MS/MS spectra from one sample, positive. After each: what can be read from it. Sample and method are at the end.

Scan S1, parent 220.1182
**Dominant [above 50% of base peak]** 130.050 [C5H8NO3+]
**Intermediate [10-50%]** 70.017, 84.045 [C4H6NO+], 176.091 [C7H14NO4+], 187.072
Result: Ion C9H18NO5+, likely [M+H]+ of C9H17NO5; structure open. (p = 0.91). RT 275 s. Energy setting: 35.

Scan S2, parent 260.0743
**Dominant [above 50% of base peak]** 260.075 [precursor]
**Intermediate [10-50%]** 84.082 [C5H10N+], 136.076, 242.064 [C8H13NNaO6+]
**Minor [below 10%]** 52.993, 60.983, 126.078, 140.033 [C4H7NNaO3+], 143.032 [C4H8NaO4+], 217.892, 250.246
Result: Ion C8H15NNaO7+, likely [M+Na]+ of C8H15NO7; structure open. (p = 0.96). RT 380 s. Energy setting: 35.
Chance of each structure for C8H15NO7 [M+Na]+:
N-glycolyl-mannosamine, O=CC(NC(=O)CO)C(O)C(O)C(O)CO (6%)
O=C(CO)NC1C(O)OC(CO)C(O)C1O (5%)
O=CC(NCC(=O)O)C(O)C(O)C(O)CO (5%)
N-acetyl-glucosaminic acid, CC(=O)NC(C(=O)O)C(O)C(O)C(O)CO (4%)
none of these (80%)

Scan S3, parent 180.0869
**Dominant [above 50% of base peak]** 88.040 [C3H6NO2+]
**Intermediate [10-50%]** 76.040 [C2H6NO2+], 85.029 [C4H5O2+], 97.029 [C5H5O2+], 114.056 [C5H8NO2+], 127.039 [C6H7O3+], 134.082 [C5H12NO3+], 144.066 [C6H10NO3+], 145.050 [C6H9O4+], 162.077 [C6H12NO4+], 180.088 [precursor]
**Minor [below 10%]** 57.035 [C3H5O+], 60.045 [C2H6NO+], 69.034 [C4H5O+], 89.061 [C4H9O2+], 115.040, 134.073, 163.087
Result: Ion C6H14NO5+, likely [M+H]+ of C6H13NO5; structure open. (p = 0.99). RT 403 s. Energy setting: 35.
Chance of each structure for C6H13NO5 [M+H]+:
2-(2,3,4-trihydroxybutylamino)acetic acid, O=C(O)CNCC(O)C(O)CO (42%)
Tricine, O=C(O)CNC(CO)(CO)CO (22%)
2-amino-3-(2,3-dihydroxypropoxy)propanoic acid, NC(COCC(O)CO)C(=O)O (5%)
none of these (31%)

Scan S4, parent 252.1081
**Dominant [above 50% of base peak]** 216.087 [C9H14NO5+]
**Intermediate [10-50%]** 85.029 [C4H5O2+], 86.061 [C4H8NO+], 90.056 [C3H8NO2+], 97.029 [C5H5O2+], 102.056 [C4H8NO2+], 127.039 [C6H7O3+], 132.066 [C5H10NO3+], 143.058, 168.066 [C8H10NO3+], 170.082 [C8H12NO3+], 188.092 [C8H14NO4+], 234.098 [C9H16NO6+]
**Minor [below 10%]** 69.034 [C4H5O+], 104.108 [C5H14NO+], 136.063, 152.071 [C8H10NO2+], 161.070
Result: Ion C9H18NO7+, likely [M+H]+ of C9H17NO7; structure open. Likely class: Carboxylic acids and derivatives. (p = 0.98). RT 413 s. Energy setting: 35.
Chance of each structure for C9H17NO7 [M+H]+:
N-(1-Deoxy-1-fructosyl)alanine, CC(NCC1(O)OC(CO)C(O)C1O)C(=O)O (17%)
N-(1-deoxy-fructopyranos-1-yl)-alanine betaine, CC(NCC1(O)OCC(O)C(O)C1O)C(=O)O (11%)
CC(NCC(=O)C(O)C(O)C(O)CO)C(=O)O (6%)
CC(NC(C=O)C(O)C(O)C(O)CO)C(=O)O (4%)
CC(NC1(CO)OCC(O)C(O)C1O)C(=O)O (4%)
none of these (58%)

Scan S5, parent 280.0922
**Dominant [above 50% of base peak]** 221.019 [C5H11NaO6P+]
**Intermediate [10-50%]** 104.108 [C5H14NO+ choline]
**Minor [below 10%]** 86.097 [C5H12N+], 280.092 [precursor]
Result: Best structure, with high confidence: Glycero-3-phosphocholine, C[N+](C)(C)CCOP(=O)([O-])OCC(O)CO (C8H20NO6P, [M+Na]+). (p = 0.98). RT 435 s. Energy setting: 35.
Chance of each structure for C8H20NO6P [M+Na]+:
Glycero-3-phosphocholine, C[N+](C)(C)CCOP(=O)([O-])OCC(O)CO (98%)
none of these (2%)

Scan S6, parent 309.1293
**Dominant [above 50% of base peak]** 130.050 [C5H8NO3+], 208.060 [C10H10NO4+]
**Intermediate [10-50%]** 84.045 [C4H6NO+], 97.029 [C5H5O2+], 126.056 [C6H8NO2+], 147.077 [C5H11N2O3+], 172.061 [C7H10NO4+], 192.066 [C10H10NO3+], 225.088 [C10H13N2O4+], 238.072 [C11H12NO5+], 256.081 [C11H14NO6+], 273.109 [C11H17N2O6+]
**Minor [below 10%]** 81.034 [C5H5O+], 85.029 [C4H5O2+], 142.051 [C6H8NO3+], 194.081 [C10H12NO3+], 209.093 [C10H13N2O3+], 227.103 [C10H15N2O4+]
Result: Ion C11H21N2O8+, likely [M+H]+ of C11H20N2O8; structure open. (p = 0.95). RT 457 s. Energy setting: 35.
Chance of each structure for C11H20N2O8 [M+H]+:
NC(=O)CCC(NCC(=O)C(O)C(O)C(O)CO)C(=O)O (45%)
NC(=O)CCC(NC(C=O)C(O)C(O)C(O)CO)C(=O)O (in silico) (3%)
none of these (52%)

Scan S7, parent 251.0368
**Dominant [above 50% of base peak]** 126.022 [C2H8NO3S+]
**Minor [below 10%]** 108.012 [C2H6NO2S+]
Result: Ion formula C4H15N2O6S2+; adduct and structure open. (p = 0.94). RT 466 s. Energy setting: 35.

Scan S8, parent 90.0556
**Dominant [above 50% of base peak]** 90.056 [precursor]
**Intermediate [10-50%]** 72.045 [C3H6NO+], 72.082
**Minor [below 10%]** 73.029 [C3H5O2+]
Result: Ion C3H8NO2+, likely [M+H]+ of C3H7NO2; structure open. (p = 0.97). RT 473 s. Energy setting: 35.
Chance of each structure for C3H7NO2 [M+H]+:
beta-Alanine, NCCC(=O)O (22%)
Alanine, CC(N)C(=O)O (11%)
Lactamide, CC(O)C(N)=O (8%)
2-amino-3-methyloxiran-2-ol, CC1OC1(N)O (5%)
none of these (54%)

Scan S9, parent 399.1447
**Dominant [above 50% of base peak]** 97.029 [C5H5O2+], 136.062 [C5H6N5+], 184.074, 250.094 [C10H12N5O3+]
**Intermediate [10-50%]** 102.056 [C4H8NO2+]
**Minor [below 10%]** 145.032 [C6H9O2S+]
Result: Best formula C15H22N6O5S as [M+H]+; not identified further. RT 478 s. Energy setting: 35.

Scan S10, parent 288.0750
**Dominant [above 50% of base peak]** 126.022 [C2H8NO3S+], 168.033 [C4H10NO4S+]
**Intermediate [10-50%]** 85.029, 97.029 [C5H5O2+], 138.022 [C3H8NO3S+], 204.033 [C7H10NO4S+], 252.054 [C8H14NO6S+]
**Minor [below 10%]** 103.039, 108.012 [C2H6NO2S+], 127.039 [C6H7O3+], 143.058, 164.038 [C5H10NO3S+], 192.033 [C6H10NO4S+], 234.044 [C8H12NO5S+], 270.065 [C8H16NO7S+]
Result: Level 3: related to the [M+H]+ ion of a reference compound, O=S(=O)(O)CCNCC(O)C(O)C(O)CO, with +CO (+27.9949 Da). Formula C8H17NO8S, [M+H]+. Treat the relationship as a lead only. RT 482 s. Energy setting: 35.

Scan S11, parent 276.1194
**Dominant [above 50% of base peak]** 130.050 [C5H8NO3+]
**Intermediate [10-50%]** 84.045 [C4H6NO+], 147.077 [C5H11N2O3+]
**Minor [below 10%]** 101.072 [C4H9N2O+], 168.066 [C8H10NO3+], 196.061 [C9H10NO4+], 234.186
Result: Putatively gamma-Glutamylglutamine (C10H17N3O6, [M+H]+): NC(=O)CCC(NC(=O)CCC(N)C(=O)O)C(=O)O Could also be Glu-Gln (NC(=O)CCC(NC(=O)C(N)CCC(=O)O)C(=O)O). RT 513 s. Energy setting: 35.

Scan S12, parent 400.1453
**Dominant [above 50% of base peak]** 202.071 [C8H12NO5+], 220.082 [C8H14NO6+]
**Intermediate [10-50%]** 76.040 [C2H6NO2+], 88.040 [C3H6NO2+], 91.040 [C3H7O3+], 97.029 [C5H5O2+], 127.039 [C6H7O3+], 154.050 [C7H8NO3+], 193.134
**Minor [below 10%]** 61.029 [C2H5O2+], 85.029 [C4H5O2+], 145.050 [C6H9O4+], 174.077 [C7H12NO4+]
Result: Ion C14H26NO12+, likely [M+H]+ of C14H25NO12; structure open. (p = 0.98). RT 536 s. Energy setting: 35.
Chance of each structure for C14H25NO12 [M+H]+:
O=C(O)CNCC1(O)OC(CO)C(OC2OC(CO)C(O)C(O)C2O)C1O (15%)
none of these (85%)

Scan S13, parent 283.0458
**Dominant [above 50% of base peak]** 142.027 [C2H9NO4P+]
Result: Ion formula C4H17N2O8P2+; adduct and structure open. (p = 0.93). RT 539 s. Energy setting: 35.

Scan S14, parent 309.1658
**Dominant [above 50% of base peak]** 128.071 [C6H10NO2+], 225.124 [C11H17N2O3+]
**Intermediate [10-50%]** 84.082 [C5H10N+], 110.061 [C6H8NO+], 130.087 [C6H12NO2+], 273.145 [C12H21N2O5+]
**Minor [below 10%]** 76.022, 81.034 [C5H5O+], 96.045 [C5H6NO+], 147.114 [C6H15N2O2+], 162.023, 164.108 [C10H14NO+], 172.953, 190.964, 212.129 [C11H18NO3+], 255.135 [C12H19N2O4+]
Result: Level 3: C12H24N2O7 | [M+H]+ | fructosyl-lysine or isomer | NC(CCCCNCC(=O)C(O)C(O)C(O)CO)C(=O)O. RT 619 s. Energy setting: 35.

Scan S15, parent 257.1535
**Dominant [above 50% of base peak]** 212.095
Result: No annotation. RT 620 s. Energy setting: 35.

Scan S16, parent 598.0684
**Dominant [above 50% of base peak]** 97.029 [C5H5O2+]
Result: Ion C15H26N3O18P2+, likely [M+NH4]+ of C15H22N2O18P2; structure open. (p = 0.97). RT 701 s. Energy setting: 35.
Chance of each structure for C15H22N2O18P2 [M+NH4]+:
Uridine 5'-diphosphoglucuronic acid, O=C(O)C1OC(OP(=O)(O)OP(=O)(O)OCC2OC(n3ccc(=O)[nH]c3=O)C(O)C2O)C(O)C(O)C1O (30%)
O=CC(O)C(O)C(O)C(O)C(=O)OP(=O)(OCC1OC(n2ccc(=O)[nH]c2=O)C(O)C1O)OP(=O)(O)O (7%)
O=C(O)C1OC(OC2C(COP(=O)(O)OP(=O)(O)O)OC(n3ccc(=O)[nH]c3=O)C2O)C(O)C(O)C1O (6%)
O=C(O)C1OC(O)C(OP(=O)(O)OP(=O)(O)OCC2OC(n3ccc(=O)[nH]c3=O)C(O)C2O)C(O)C1O (5%)
none of these (52%)

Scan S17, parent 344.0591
**Dominant [above 50% of base peak]** 152.032 [C5H7NNaO3+], 170.043 [C5H9NNaO4+], 215.017 [C6H8NaO7+]
**Intermediate [10-50%]** 344.059 [precursor]
**Minor [below 10%]** 98.985, 145.855, 327.085
Result: Ion C11H15NNaO10+, likely [M+Na]+ of C11H15NO10; structure open. Likely class: Carboxylic acids and derivatives. (p = 0.96). RT 750 s. Energy setting: 35.
Chance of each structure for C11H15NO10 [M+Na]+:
O=C(O)CCC(NC(=O)CC(O)(CC(=O)O)C(=O)O)C(=O)O (16%)
O=C(O)CCC(NC(=O)C(O)(CC(=O)O)CC(=O)O)C(=O)O (5%)
NC(CCC(=O)OC(CC(=O)O)(CC(=O)O)C(=O)O)C(=O)O (5%)
NC(CCC(=O)O)C(=O)OC(CC(=O)O)(CC(=O)O)C(=O)O (4%)
none of these (70%)

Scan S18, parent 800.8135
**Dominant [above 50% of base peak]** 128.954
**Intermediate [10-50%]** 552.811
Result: No confident match or formula. RT 963 s. Energy setting: 35.

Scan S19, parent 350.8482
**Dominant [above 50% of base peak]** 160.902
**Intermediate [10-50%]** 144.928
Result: Unassigned. RT 979 s. Energy setting: 35.

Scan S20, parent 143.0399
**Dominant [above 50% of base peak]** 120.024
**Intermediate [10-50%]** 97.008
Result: Unknown. RT 1138 s. Energy setting: 35.

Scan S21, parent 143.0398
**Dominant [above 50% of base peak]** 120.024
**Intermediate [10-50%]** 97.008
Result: Not annotated. RT 1195 s. Energy setting: 35.

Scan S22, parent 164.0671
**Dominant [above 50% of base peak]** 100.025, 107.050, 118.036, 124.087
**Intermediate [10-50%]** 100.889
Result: Unassigned. RT 1373 s. Energy setting: 35.

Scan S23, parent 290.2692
**Dominant [above 50% of base peak]** 242.248 [C15H32NO+], 290.269 [precursor]
**Intermediate [10-50%]** 74.061 [C3H8NO+], 122.082 [C4H12NO3+]
**Minor [below 10%]** 88.076 [C4H10NO+], 118.087 [C5H12NO2+], 272.258 [C16H34NO2+]
Result: Ion C16H36NO3+, likely [M+H]+ of C16H35NO3; structure open. (p = 0.89). RT 1373 s. Energy setting: 35.
Chance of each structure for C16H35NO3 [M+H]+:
N,N-bis(2-hydroxyethyl)dodecan-1-amine oxide, CCCCCCCCCCCC[N+]([O-])(CCO)CCO (49%)
none of these (51%)

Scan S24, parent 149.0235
**Dominant [above 50% of base peak]** 149.024 [precursor]
**Intermediate [10-50%]** 121.029 [C7H5O2+]
**Minor [below 10%]** 121.041
Result: Ion formula C8H5O3+; adduct and structure open. (p = 1.00). RT 1377 s. Energy setting: 35.

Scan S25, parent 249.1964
**Dominant [above 50% of base peak]** 221.201 [C14H25N2+], 222.186 [C14H24NO+], 249.197 [precursor]
**Intermediate [10-50%]** 136.100 [C8H12N2+•], 137.072 [C7H9N2O+], 137.108 [C8H13N2+], 151.123 [C9H15N2+], 161.096 [C11H13O+], 162.092 [C10H12NO+], 165.103 [C9H13N2O+], 165.139 [C10H17N2+], 179.119 [C10H15N2O+], 204.176 [C14H22N+], 232.171 [C15H22NO+]
**Minor [below 10%]** 120.081 [C8H10N+], 134.097 [C9H12N+], 176.108 [C11H14NO+], 220.157
Result: Ion formula C15H25N2O+; adduct and structure open. (p = 0.92). RT 1380 s. Energy setting: 35.

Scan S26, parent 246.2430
**Dominant [above 50% of base peak]** 246.243 [precursor]
**Minor [below 10%]** 57.071 [C4H9+], 88.076, 102.092, 106.087, 139.891, 183.101, 228.233 [C14H30NO+]
Result: Ion formula C14H32NO2+; adduct and structure open. (p = 1.00). RT 1387 s. Energy setting: 35.

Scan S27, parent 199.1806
**Dominant [above 50% of base peak]** 74.097 [C4H12N+]
**Intermediate [10-50%]** 69.071 [C5H9+], 100.076 [C5H10NO+], 199.181 [precursor]
**Minor [below 10%]** 82.064, 83.086 [C6H11+], 84.041, 88.993
Result: Ion C11H23N2O+, likely [M+H]+ of C11H22N2O; structure open. (p = 0.94). RT 1477 s. Energy setting: 35.
Chance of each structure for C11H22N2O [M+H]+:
3-cyclohexyl-1,1-diethylurea, CCN(CC)C(=O)NC1CCCCC1 (20%)
none of these (80%)

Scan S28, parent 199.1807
**Dominant [above 50% of base peak]** 74.097 [C4H12N+]
**Intermediate [10-50%]** 100.076 [C5H10NO+], 199.182 [precursor]
**Minor [below 10%]** 58.055, 181.913
Result: Ion C11H23N2O+, likely [M+H]+ of C11H22N2O; structure open. (p = 0.90). RT 1613 s. Energy setting: 35.
Chance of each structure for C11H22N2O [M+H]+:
3-cyclohexyl-1,1-diethylurea, CCN(CC)C(=O)NC1CCCCC1 (40%)
none of these (60%)

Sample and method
Species: Mus musculus
Acquired on: Thermo Q Exactive Orbitrap
Sample: material: fetal heart; time: embryonic day 10; genotype: Akita diabetic dam; health: diabetic pregnancy (hyperglycemic); treatment: 13C-glucose infusion of dam for 3 hours
Project: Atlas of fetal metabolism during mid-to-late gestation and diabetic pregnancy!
